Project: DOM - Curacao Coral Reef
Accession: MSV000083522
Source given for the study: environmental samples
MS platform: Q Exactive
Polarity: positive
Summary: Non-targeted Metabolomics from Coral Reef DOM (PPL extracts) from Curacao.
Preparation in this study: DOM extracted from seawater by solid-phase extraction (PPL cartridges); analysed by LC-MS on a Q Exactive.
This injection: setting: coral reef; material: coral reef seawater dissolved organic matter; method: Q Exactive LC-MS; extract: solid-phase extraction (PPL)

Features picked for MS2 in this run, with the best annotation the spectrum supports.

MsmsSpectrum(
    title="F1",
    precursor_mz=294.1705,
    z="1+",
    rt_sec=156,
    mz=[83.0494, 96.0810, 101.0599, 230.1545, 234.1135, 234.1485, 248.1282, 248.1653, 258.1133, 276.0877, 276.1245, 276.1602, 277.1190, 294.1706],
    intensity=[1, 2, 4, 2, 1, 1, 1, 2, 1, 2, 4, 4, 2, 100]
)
Composition C16H24NO4+; not identified further.
Fragment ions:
83.0494 C5H7O+
96.0810 C6H10N+
101.0599 C5H9O2+
230.1545 C15H20NO+ (CH2O2 + H2O lost)
234.1135 C13H16NO3+ (C3H8O lost)
234.1485 C14H20NO2+ (C2H4O2 lost)
248.1282 C14H18NO3+ (C2H6O lost)
248.1653 C15H22NO2+ (CH2O2 lost)
276.1602 C16H22NO3+ (H2O lost)
294.1706 precursor

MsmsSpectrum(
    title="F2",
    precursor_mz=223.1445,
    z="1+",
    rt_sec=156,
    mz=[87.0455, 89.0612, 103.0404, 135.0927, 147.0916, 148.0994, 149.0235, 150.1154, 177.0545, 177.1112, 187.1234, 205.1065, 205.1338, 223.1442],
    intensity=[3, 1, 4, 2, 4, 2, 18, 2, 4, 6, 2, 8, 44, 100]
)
Composition C12H19N2O2+; not identified further.
Fragment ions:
147.0916 C9H11N2+ (C3H8O2 lost)
187.1234 C12H15N2+ (2 H2O lost)
205.1338 C12H17N2O+ (H2O lost)
223.1442 precursor

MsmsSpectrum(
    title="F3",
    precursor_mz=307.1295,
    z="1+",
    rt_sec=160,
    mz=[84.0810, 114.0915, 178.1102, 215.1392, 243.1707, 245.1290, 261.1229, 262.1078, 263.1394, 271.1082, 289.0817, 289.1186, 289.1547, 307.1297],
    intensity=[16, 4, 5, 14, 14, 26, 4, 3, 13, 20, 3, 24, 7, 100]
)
Ion formula probably C15H19N2O5+.
Fragment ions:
84.0810 C5H10N+
114.0915 C6H12NO+
178.1102 C10H14N2O+•
245.1290 C14H17N2O2+ (CH2O3 lost)
261.1229 C14H17N2O3+ (CH2O2 lost)
262.1078 C14H16NO4+ (CH3NO lost)
263.1394 C14H19N2O3+ (CO2 lost)
271.1082 C15H15N2O3+ (2 H2O lost)
289.1186 C15H17N2O4+ (H2O lost)
307.1297 precursor

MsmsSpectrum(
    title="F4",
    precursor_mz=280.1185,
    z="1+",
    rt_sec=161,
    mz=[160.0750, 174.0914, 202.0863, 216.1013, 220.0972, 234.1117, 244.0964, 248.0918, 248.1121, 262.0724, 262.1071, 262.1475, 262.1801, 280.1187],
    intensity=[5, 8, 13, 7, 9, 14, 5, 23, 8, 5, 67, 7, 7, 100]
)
Composition C14H18NO5+; not identified further.
Fragment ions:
160.0750 C10H10NO+
174.0914 C11H12NO+
202.0863 C12H12NO2+ (C2H6O3 lost)
216.1013 C13H14NO2+ (CH2O2 + H2O lost)
220.0972 C12H14NO3+ (C2H4O2 lost)
234.1117 C13H16NO3+ (CH2O2 lost)
244.0964 C14H14NO3+ (2 H2O lost)
248.0918 C13H14NO4+ (CH4O lost)
262.1071 C14H16NO4+ (H2O lost)
280.1187 precursor

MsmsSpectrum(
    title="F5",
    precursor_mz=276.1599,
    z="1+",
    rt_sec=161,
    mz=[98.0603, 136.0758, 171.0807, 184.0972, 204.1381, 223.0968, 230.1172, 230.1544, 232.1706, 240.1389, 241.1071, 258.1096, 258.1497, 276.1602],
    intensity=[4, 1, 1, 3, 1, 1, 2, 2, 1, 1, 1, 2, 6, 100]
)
Composition C16H22NO3+; not identified further.
Fragment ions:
98.0603 C5H8NO+
136.0758 C8H10NO+
171.0807 C12H11O+
184.0972 C9H14NO3+ (C7H8 lost)
204.1381 C13H18NO+ (C3H4O2 lost)
230.1172 C14H16NO2+ (C2H6O lost)
230.1544 C15H20NO+ (CH2O2 lost)
232.1706 C15H22NO+ (CO2 lost)
240.1389 C16H18NO+ (2 H2O lost)
258.1497 C16H20NO2+ (H2O lost)
276.1602 precursor

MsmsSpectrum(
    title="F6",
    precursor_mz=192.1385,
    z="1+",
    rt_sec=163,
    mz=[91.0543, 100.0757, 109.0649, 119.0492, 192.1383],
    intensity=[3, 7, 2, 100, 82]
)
Composition C12H18NO+; not identified further. Likely class: Benzene and substituted derivatives.
Fragment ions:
100.0757 C5H10NO+ (C7H8 lost)
119.0492 C8H7O+ (C4H11N lost)
192.1383 precursor

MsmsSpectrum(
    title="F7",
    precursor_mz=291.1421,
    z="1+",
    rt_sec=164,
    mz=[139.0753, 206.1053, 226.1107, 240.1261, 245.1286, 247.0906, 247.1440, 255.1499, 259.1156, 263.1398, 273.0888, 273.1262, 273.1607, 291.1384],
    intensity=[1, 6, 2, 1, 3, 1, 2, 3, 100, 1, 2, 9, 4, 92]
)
Unknown.

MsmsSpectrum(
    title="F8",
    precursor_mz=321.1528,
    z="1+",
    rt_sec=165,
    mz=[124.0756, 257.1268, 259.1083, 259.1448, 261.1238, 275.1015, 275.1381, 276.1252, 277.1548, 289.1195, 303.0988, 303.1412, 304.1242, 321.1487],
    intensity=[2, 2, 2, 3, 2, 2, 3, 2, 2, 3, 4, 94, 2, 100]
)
Unassigned.
